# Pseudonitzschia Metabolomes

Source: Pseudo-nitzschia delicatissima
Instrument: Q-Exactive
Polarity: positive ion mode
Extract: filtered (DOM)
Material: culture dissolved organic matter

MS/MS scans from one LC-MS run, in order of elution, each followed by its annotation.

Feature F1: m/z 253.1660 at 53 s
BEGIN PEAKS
81.0450 / 23.21 C4H5N2+
85.0286 / 3.78
89.0599 / 25.54
99.0442 / 3.62
99.0680 / 11.13
103.0391 / 5.14
110.0713 / 4.09 C5H8N3+
122.0714 / 79.69 C6H8N3+
123.0792 / 53.47 C6H9N3+•
124.0873 / 30.00 C6H10N3+
135.0114 / 3.86
162.1031 / 10.60 C9H12N3+ (C3H9NO2 lost)
173.0798 / 3.95
182.0930 / 8.95 C8H12N3O2+ (C4H9N lost)
189.1281 / 3.47
194.0922 / 3.22
204.1136 / 21.91 C11H14N3O+ (CH7NO lost)
207.0772 / 4.08
221.0936 / 3.37
221.1401 / 100.00
235.0708 / 9.09
253.1650 / 86.82 C12H21N4O2+ (precursor)
END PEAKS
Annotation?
The ion is C12H21N4O2+.

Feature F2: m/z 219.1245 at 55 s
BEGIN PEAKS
160.0871 / 3.37
161.0712 / 3.75
172.9420 / 2.42
174.1028 / 42.36 C10H12N3+ (CH3NO lost)
187.0743 / 3.00
190.9530 / 2.69
200.0822 / 2.03
202.0977 / 100.00 C11H12N3O+ (NH3 lost)
219.1249 / 69.34 C11H15N4O+ (precursor)
END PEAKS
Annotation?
The ion is C11H15N4O+.

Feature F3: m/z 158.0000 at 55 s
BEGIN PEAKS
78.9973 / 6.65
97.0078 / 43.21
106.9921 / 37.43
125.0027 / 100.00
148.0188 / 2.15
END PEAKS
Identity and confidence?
Unassigned.

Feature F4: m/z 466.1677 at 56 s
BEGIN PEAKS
86.0602 / 13.77 C4H8NO+
88.0394 / 7.93 C3H6NO2+
100.0758 / 2.82
102.0552 / 13.16 C4H8NO2+
114.0550 / 12.62 C5H8NO2+
128.0709 / 8.05 C6H10NO2+
132.0657 / 35.40 C5H10NO3+
146.0813 / 23.82 C6H12NO3+
160.0608 / 60.35 C6H10NO4+
174.0764 / 100.00 C7H12NO4+
END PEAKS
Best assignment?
The ion is C17H28N3O12+. Likely class: Carboxylic acids and derivatives.

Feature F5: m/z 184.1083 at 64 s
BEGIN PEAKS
83.0606 / 2.90
94.0289 / 2.25
110.0604 / 2.01
111.0554 / 50.68 C5H7N2O+ (C3H7NO lost)
123.0793 / 4.82
124.0760 / 4.19 C7H10NO+ (CH4N2O lost)
124.0871 / 18.35 C6H10N3+ (C2H4O2 lost)
125.0598 / 2.36
134.0714 / 5.79 C7H8N3+ (CH6O2 lost)
142.0504 / 2.47
142.0863 / 2.74
152.0821 / 100.00 C7H10N3O+ (CH4O lost)
166.0500 / 3.74
166.0865 / 2.27
166.1229 / 2.17
170.0927 / 60.79 C7H12N3O2+ (CH2 lost)
184.1085 / 6.83 C8H14N3O2+ (precursor)
END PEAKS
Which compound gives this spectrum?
Likely formula C8H13N3O2 ([M+H]+, ion C8H14N3O2+).

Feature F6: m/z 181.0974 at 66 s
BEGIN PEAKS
79.0543 / 1.70 C6H7+
81.0450 / 1.45
91.0543 / 1.75 C7H7+ (C2H6N2O2 lost)
93.0699 / 1.35
95.0493 / 1.50 C6H7O+ (C3H6N2O lost)
107.0492 / 1.24
107.0855 / 2.11 C8H11+ (CH2N2O2 lost)
111.9686 / 3.90
121.1012 / 2.10
122.0601 / 1.28
122.0714 / 1.43
123.0799 / 1.44
135.0439 / 1.61 C8H7O2+ (CH6N2 lost)
135.0548 / 1.25
135.0803 / 3.55
139.0867 / 13.10 C7H11N2O+ (C2H2O lost)
139.9818 / 1.82
140.0708 / 3.05 C7H10NO2+ (C2H3N lost)
153.0658 / 1.84 C7H9N2O2+ (C2H4 lost)
153.1021 / 3.15 C8H13N2O+ (CO lost)
163.0867 / 36.67 C9H11N2O+ (H2O lost)
181.0971 / 100.00 C9H13N2O2+ (precursor)
END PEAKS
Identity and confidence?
The ion is C9H13N2O2+.

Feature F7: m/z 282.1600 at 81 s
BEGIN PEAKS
82.0527 / 2.51
107.0605 / 2.01
110.0714 / 66.11 C5H8N3+
122.0714 / 2.33
123.0792 / 78.32 C6H9N3+•
124.0870 / 100.00 C6H10N3+
125.0906 / 2.96
137.0823 / 5.14
221.1401 / 6.54
249.1348 / 2.29
253.1118 / 4.38
END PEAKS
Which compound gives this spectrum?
C17H20N3O+ fits the precursor and fragments; [M+H]+ of C17H19N3O. Structure not assigned.

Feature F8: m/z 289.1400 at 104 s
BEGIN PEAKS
82.0655 / 2.75
90.0551 / 2.07
110.0601 / 22.77 C6H8NO+
111.0441 / 8.73 C6H7O2+
112.0758 / 2.47
128.0707 / 10.43 C6H10NO2+
129.0547 / 2.87
136.0758 / 9.47 C8H10NO+
138.0916 / 6.37 C8H12NO+
140.0708 / 5.38 C7H10NO2+
147.0656 / 2.10
158.0813 / 3.04
164.0709 / 14.47 C9H10NO2+
172.0967 / 11.19 C8H14NO3+
182.0814 / 100.00 C9H12NO3+
200.0919 / 92.19 C9H14NO4+ (C3H7NO2 lost)
237.9086 / 2.85
243.1383 / 2.69
271.1033 / 2.27
271.1291 / 21.06 C12H19N2O5+ (H2O lost)
END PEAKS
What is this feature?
Likely formula C12H20N2O6 ([M+H]+, ion C12H21N2O6+). Likely class: Carboxylic acids and derivatives.
Ranked candidates for C12H20N2O6 [M+H]+: CC(NC(=O)CCCCC(=O)NC(C)C(=O)O)C(=O)O: 35% | none of these: 65%

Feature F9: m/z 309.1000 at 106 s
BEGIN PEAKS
81.0450 / 13.07 C4H5N2+
82.0481 / 3.42
122.0714 / 100.00 C6H8N3+
123.0749 / 30.23
124.0828 / 9.25
139.0980 / 4.53 C6H11N4+
140.1017 / 3.16
141.0480 / 2.35
150.0664 / 2.88
159.0589 / 17.69 C6H11N2OS+
160.0627 / 11.96 C9H8N2O+•
163.0977 / 2.72
164.1057 / 2.24
187.0538 / 2.02
188.0569 / 2.95
264.1008 / 4.82
291.1013 / 2.80
291.1367 / 2.49
END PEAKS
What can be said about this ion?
Likely formula C13H16N4O3S ([M+H]+, ion C13H17N4O3S+).
Ranked candidates for C13H16N4O3S [M+H]+: cycotiamine, CC(=C1CCOC(=O)S1)N(C=O)Cc1cnc(C)nc1N: 53% | none of these: 47%

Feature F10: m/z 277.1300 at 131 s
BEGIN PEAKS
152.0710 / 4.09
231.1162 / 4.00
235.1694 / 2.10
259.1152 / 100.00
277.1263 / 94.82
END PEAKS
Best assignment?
Not annotated.

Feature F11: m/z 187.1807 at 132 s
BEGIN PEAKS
81.0701 / 4.07 C6H9+
86.0965 / 6.43 C5H12N+
90.9478 / 7.11
97.0650 / 4.86 C6H9O+ (C4H14N2 lost)
100.1122 / 100.00 C6H14N+ (C4H9NO lost)
105.9349 / 6.62
114.0916 / 6.61 C6H12NO+ (C4H11N lost)
117.1388 / 20.12 C6H17N2+ (C4H6O lost)
123.0805 / 3.78
123.9456 / 9.44
126.0372 / 5.75
128.1071 / 7.42 C7H14NO+ (C3H9N lost)
128.9508 / 7.56
141.0553 / 4.85
142.0323 / 4.20
145.1336 / 9.83 C7H17N2O+ (C3H6 lost)
146.9615 / 6.27
151.0756 / 3.81
163.9405 / 9.36
170.1542 / 18.97 C10H20NO+ (NH3 lost)
181.9510 / 9.46
187.1807 / 87.55 C10H23N2O+ (precursor)
END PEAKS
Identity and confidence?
Likely formula C10H22N2O ([M+H]+, ion C10H23N2O+).
Ranked candidates for C10H22N2O [M+H]+: N-(6-aminohexyl)butanamide, CCCC(=O)NCCCCCCN (in silico): 17% | none of these: 83%

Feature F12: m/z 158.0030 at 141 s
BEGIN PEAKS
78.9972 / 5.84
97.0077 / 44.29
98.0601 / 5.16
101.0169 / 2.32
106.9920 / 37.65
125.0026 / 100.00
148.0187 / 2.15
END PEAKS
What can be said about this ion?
No confident match or formula.

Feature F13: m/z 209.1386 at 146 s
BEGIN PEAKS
89.0598 / 100.00 C4H9O2+
103.0754 / 5.51 C5H11O2+
107.0704 / 7.00 C4H11O3+
117.0700 / 3.05
133.0860 / 18.92 C6H13O3+ (C3H8O2 lost)
135.0803 / 2.66
145.0647 / 2.40
151.0967 / 29.59 C6H15O4+ (C3H6O lost)
163.0754 / 4.40
191.1181 / 3.16
END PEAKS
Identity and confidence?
Likely formula C9H20O5 ([M+H]+, ion C9H21O5+). Likely class: Organooxygen compounds.

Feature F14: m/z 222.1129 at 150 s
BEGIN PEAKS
91.0543 / 6.14 C7H7+
147.0680 / 13.13 C9H9NO+•
148.0758 / 3.11
161.0841 / 5.42
163.0393 / 2.16
163.0758 / 3.54 C10H11O2+ (C2H5NO lost)
176.1072 / 62.06 C11H14NO+ (CH2O2 lost)
177.0670 / 2.08
178.1227 / 3.52 C11H16NO+ (CO2 lost)
189.0790 / 1.84
190.0861 / 1.96
204.0655 / 3.11
204.1022 / 84.18 C12H14NO2+ (H2O lost)
204.1393 / 2.61
222.1128 / 100.00 C12H16NO3+ (precursor)
END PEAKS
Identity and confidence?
Likely formula C12H15NO3 ([M+H]+, ion C12H16NO3+).

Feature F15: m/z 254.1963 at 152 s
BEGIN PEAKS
87.0443 / 21.59 C4H7O2+
89.0598 / 76.33 C4H9O2+
103.0392 / 8.38 C4H7O3+
103.0755 / 17.65 C5H11O2+
107.0704 / 7.20 C4H11O3+
131.0704 / 3.86
133.0860 / 75.47 C6H13O3+
147.1017 / 10.16
148.0757 / 3.64
151.0966 / 15.63 C6H15O4+
164.1073 / 3.40
191.1281 / 8.08 C9H19O4+ (C2H9NO lost)
194.0817 / 8.40
194.1184 / 3.41
208.0980 / 9.85
209.1389 / 100.00 C9H21O5+ (C2H7N lost)
222.0771 / 15.77
222.1130 / 3.70
236.0897 / 18.32
236.1291 / 6.19
236.1648 / 6.18
237.1223 / 3.06
END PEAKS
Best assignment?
Likely formula C11H24O5 ([M+NH4]+, ion C11H28NO5+).

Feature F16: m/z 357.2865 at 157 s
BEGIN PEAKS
96.0808 / 2.40 C6H10N+
100.1122 / 27.12 C6H14N+
110.0715 / 1.59 C5H8N3+
114.0915 / 27.98 C6H12NO+
122.0714 / 3.55 C6H8N3+
128.0708 / 1.64 C6H10NO2+
131.1181 / 2.24 C6H15N2O+
206.1176 / 2.22
209.1651 / 11.00 C12H21N2O+
213.1963 / 1.66 C12H25N2O+
224.1287 / 3.31
227.1761 / 5.83 C12H23N2O2+
241.1551 / 4.32 C12H21N2O3+
253.1124 / 2.56
275.0916 / 1.59
281.1077 / 4.76
314.0865 / 1.80
322.2491 / 2.58 C18H32N3O2+ (H2O + NH3 lost)
339.1151 / 2.45
339.2758 / 2.13 C18H35N4O2+ (H2O lost)
340.2614 / 3.69
357.2867 / 100.00 C18H37N4O3+ (precursor)
END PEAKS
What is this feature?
Likely formula C18H36N4O3 ([M+H]+, ion C18H37N4O3+).

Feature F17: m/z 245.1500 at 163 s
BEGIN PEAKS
83.0493 / 2.02
86.0602 / 67.72 C4H8NO+
100.0758 / 11.37 C5H10NO+
101.0598 / 29.92 C5H9O2+
111.0442 / 9.30 C6H7O2+
118.0863 / 8.55 C5H12NO2+
128.0706 / 16.53 C6H10NO2+
150.0915 / 49.94 C9H12NO+ (C2H9NO3 lost)
152.1071 / 14.07 C9H14NO+ (C2H7NO3 lost)
165.0895 / 2.25
168.1022 / 3.62
178.0865 / 100.00 C10H12NO2+ (CH9NO2 lost)
196.0971 / 31.55 C10H14NO3+ (CH7NO lost)
200.1283 / 15.21 C10H18NO3+ (CH3NO lost)
228.1233 / 68.53 C11H18NO4+ (NH3 lost)
END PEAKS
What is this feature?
The ion is C11H21N2O4+.

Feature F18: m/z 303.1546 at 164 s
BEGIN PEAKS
82.0654 / 3.11
84.0809 / 3.76
87.0442 / 3.22
104.0707 / 3.21
110.0602 / 17.00 C6H8NO+
111.0442 / 7.26 C6H7O2+
128.0707 / 8.60 C6H10NO2+
129.0547 / 2.54
136.0759 / 5.94 C8H10NO+
138.0915 / 4.90 C8H12NO+
140.0709 / 2.90
154.0865 / 2.15
158.0815 / 2.17
164.0708 / 11.16 C9H10NO2+
172.0971 / 4.28 C8H14NO3+
182.0814 / 100.00 C9H12NO3+
186.1125 / 3.97
200.0919 / 29.17 C9H14NO4+
214.1077 / 21.79 C10H16NO4+ (C3H7NO2 lost)
271.1290 / 6.03 C12H19N2O5+ (CH4O lost)
285.1444 / 7.51 C13H21N2O5+ (H2O lost)
303.1524 / 11.49 C13H23N2O6+ (precursor)
END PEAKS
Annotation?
Ion C13H23N2O6+; neutral C13H22N2O6, RDBE 4; structure open.

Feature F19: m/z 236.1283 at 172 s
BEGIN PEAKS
91.0543 / 17.02 C7H7+
101.0598 / 1.98 C5H9O2+
132.0809 / 6.48 C9H10N+
136.1118 / 0.70
144.1022 / 5.31 C7H14NO2+ (C6H4O lost)
146.0601 / 0.69
147.0686 / 1.11
148.0757 / 2.86 C9H10NO+ (C4H8O2 lost)
158.0605 / 0.70
158.0964 / 0.74
159.1046 / 1.20
172.1123 / 4.15 C12H14N+ (CH2O2 + H2O lost)
174.1280 / 32.79 C12H16N+ (CH2O3 lost)
176.0700 / 2.23 C10H10NO2+ (C3H8O lost)
176.1068 / 1.18
190.0868 / 0.68
190.1228 / 34.06 C12H16NO+ (CH2O2 lost)
200.1070 / 1.25
218.0819 / 1.86
218.1178 / 16.82 C13H16NO2+ (H2O lost)
218.1539 / 1.48
236.1284 / 100.00 C13H18NO3+ (precursor)
END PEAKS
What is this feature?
Likely formula C13H17NO3 ([M+H]+, ion C13H18NO3+).

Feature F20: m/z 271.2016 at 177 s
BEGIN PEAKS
100.1122 / 25.93 C6H14N+
142.1229 / 14.42 C8H16NO+
159.1495 / 26.64 C8H19N2O+
168.1748 / 2.62
227.2122 / 100.00 C13H27N2O+ (CO2 lost)
271.2017 / 7.60 C14H27N2O3+ (precursor)
END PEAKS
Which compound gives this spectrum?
Likely formula C14H26N2O3 ([M+H]+, ion C14H27N2O3+). Likely class: Carboxylic acids and derivatives.

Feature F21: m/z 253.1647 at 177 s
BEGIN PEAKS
89.0599 / 100.00 C4H9O2+
103.0755 / 4.26 C5H11O2+
107.0704 / 7.26 C4H11O3+
133.0861 / 38.28 C6H13O3+
151.0965 / 6.70 C6H15O4+
177.1125 / 7.25 C8H17O4+ (C3H8O2 lost)
195.1230 / 27.25 C8H19O5+ (C3H6O lost)
235.1083 / 2.22
END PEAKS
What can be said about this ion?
The ion is C11H25O6+. Likely class: Organooxygen compounds.

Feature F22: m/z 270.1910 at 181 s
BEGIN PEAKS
87.0441 / 4.90 C4H7O2+
89.0599 / 100.00 C4H9O2+
103.0755 / 7.45 C5H11O2+
107.0704 / 3.69
133.0861 / 38.18 C6H13O3+
147.1018 / 9.12 C7H15O3+
151.0970 / 10.53 C6H15O4+
177.1125 / 13.75 C8H17O4+ (C3H11NO2 lost)
183.0628 / 3.11
195.1231 / 10.82 C8H19O5+ (C3H9NO lost)
210.0761 / 3.44
220.0953 / 4.48
224.0922 / 5.21
252.0881 / 5.30
252.1201 / 8.69
253.1650 / 35.32 C11H25O6+ (NH3 lost)
END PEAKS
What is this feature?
Likely formula C11H24O6 ([M+NH4]+, ion C11H28NO6+). Likely class: Organooxygen compounds.
Ranked candidates for C11H24O6 [M+NH4]+: CC(CO)OCCOCCOCCOCCO (in silico): 10% | CC(O)COCCOCCOCCOCCO: 10% | 2,5,8,11,14-Pentaoxahexadecan-16-ol, COCCOCCOCCOCCOCCO: 7% | none of these: 73%

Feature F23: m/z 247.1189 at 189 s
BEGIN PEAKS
85.0285 / 1.58 C4H5O2+
133.0759 / 1.32
134.0712 / 0.71
160.0873 / 1.65 C9H10N3+ (C3H5NO2 lost)
161.0711 / 3.27 C9H9N2O+ (C3H6N2O lost)
174.1028 / 17.75 C10H12N3+ (C2H3NO2 lost)
178.0978 / 1.70 C9H12N3O+ (C3H3NO lost)
184.0870 / 1.63 C11H10N3+ (CH5NO2 lost)
187.0737 / 0.97
191.1294 / 0.88
200.0826 / 0.89
202.0976 / 35.01 C11H12N3O+ (CH3NO lost)
219.1244 / 21.72 C11H15N4O+ (CO lost)
247.1192 / 100.00 C12H15N4O2+ (precursor)
END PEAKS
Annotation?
The ion is C12H15N4O2+.

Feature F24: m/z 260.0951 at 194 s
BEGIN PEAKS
79.0545 / 4.34 C6H7+
88.0394 / 6.95 C3H6NO2+
91.0543 / 18.01 C7H7+
93.0700 / 100.00 C7H9+
95.0492 / 6.27 C6H7O+
95.0856 / 7.86 C7H11+
103.0543 / 7.03 C8H7+
111.0806 / 6.60 C7H11O+
121.0649 / 33.45 C8H9O+
122.0271 / 2.01
123.0805 / 2.07
139.0754 / 9.12 C8H11O2+
242.0843 / 4.88 C11H16NO3S+ (H2O lost)
243.0686 / 7.56 C11H15O4S+ (NH3 lost)
END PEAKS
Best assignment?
The ion is C11H18NO4S+. Likely class: Carboxylic acids and derivatives.

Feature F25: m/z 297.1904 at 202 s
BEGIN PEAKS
87.0442 / 2.19 C4H7O2+
89.0599 / 100.00 C4H9O2+
103.0756 / 3.20 C5H11O2+
107.0706 / 3.65 C4H11O3+
133.0861 / 54.20 C6H13O3+
151.0968 / 4.34 C6H15O4+
177.1125 / 6.90 C8H17O4+
195.1233 / 3.74 C8H19O5+
239.1492 / 21.58
297.1873 / 5.01
END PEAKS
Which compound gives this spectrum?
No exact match. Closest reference: Tetraethyleneglycol monobutyl ether, CCCCOCCOCCOCCOCCO ([M+H]+ 251.1853), shifted by +46.0055 (+CH2O2). (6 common, 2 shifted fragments) That gives C13H28O7 ([M+H]+). The formula is firmer than the structure.
